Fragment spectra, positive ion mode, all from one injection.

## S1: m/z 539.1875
149.0227(4) "C8H5O3+"
171.0051(4)
235.0960(2) "C13H15O4+"
257.0782(5) "C13H14NaO4+"
275.0889(3) "C13H16NaO5+"
287.0865(6)
373.1622(13) "C19H26NaO6+"
374.1664(3)
453.1141(3) "C22H22NaO9+ (C5H10O lost)"
539.1870(100) "C27H32NaO10+ (precursor)"
Result: Likely formula C27H32O10 ([M+Na]+, ion C27H32NaO10+). Confidence 0.94. RT 16.8 min.

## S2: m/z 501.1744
149.0230(100) "C8H5O3+"
171.0437(3)
189.0543(29) "C11H9O3+"
193.0491(16) "C10H9O4+"
207.0649(4) "C11H11O4+"
233.0804(7) "C13H13O4+"
341.0650(36) "C18H13O7+"
359.0764(3)
385.0909(9) "C20H17O8+"
443.1322(3)
Result: Composition C26H29O10+; not identified further. Confidence 0.95. RT 16.8 min.

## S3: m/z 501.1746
149.0232(100) "C8H5O3+"
171.0435(2)
189.0544(28) "C11H9O3+"
193.0493(15) "C10H9O4+"
207.0648(4) "C11H11O4+"
233.0805(7) "C13H13O4+"
341.0652(36) "C18H13O7+"
359.0760(3)
385.0913(9) "C20H17O8+"
443.1333(3)
Result: Composition C26H29O10+; not identified further. Confidence 0.95. RT 16.8 min.

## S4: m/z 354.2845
59.0489(11) "C3H7O+"
87.0438(15) "C4H7O2+"
89.0594(4)
101.0959(4) "C6H13O+"
103.0751(100) "C5H11O2+"
104.0783(4)
107.0700(3)
119.0700(4) "C5H11O3+"
163.1326(5) "C8H19O3+"
Result: Likely formula C17H36O6 ([M+NH4]+, ion C17H40NO6+). Confidence 0.94. RT 16.9 min.
Candidates for C17H36O6 [M+NH4]+, with the chance of each: 42% CCCCOCCOCCOCOCCOCCOCCCC; 58% none of these

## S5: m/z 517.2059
59.0489(7) "C3H7O+"
69.0697(5) "C5H9+"
149.0233(100) "C8H5O3+"
167.0340(3)
189.0546(11) "C11H9O3+"
207.0652(9) "C11H11O4+"
217.0860(11) "C13H13O3+"
235.0964(16) "C13H15O4+"
383.1124(14) "C21H19O7+"
401.1230(10) "C21H21O8+"
441.1541(4) "C24H25O8+ (C3H8O2 lost)"
Result: Ion formula probably C27H33O10+. Confidence 0.81. RT 16.9 min.

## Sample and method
Source given for the study: environmental samples
Mass spectrometer: Q Exactive
Preparation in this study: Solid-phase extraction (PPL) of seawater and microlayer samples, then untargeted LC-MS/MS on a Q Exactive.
Extract: solid-phase extraction (PPL)
Setting: seaspray mesocosm
Material: dissolved organic matter
Dataset: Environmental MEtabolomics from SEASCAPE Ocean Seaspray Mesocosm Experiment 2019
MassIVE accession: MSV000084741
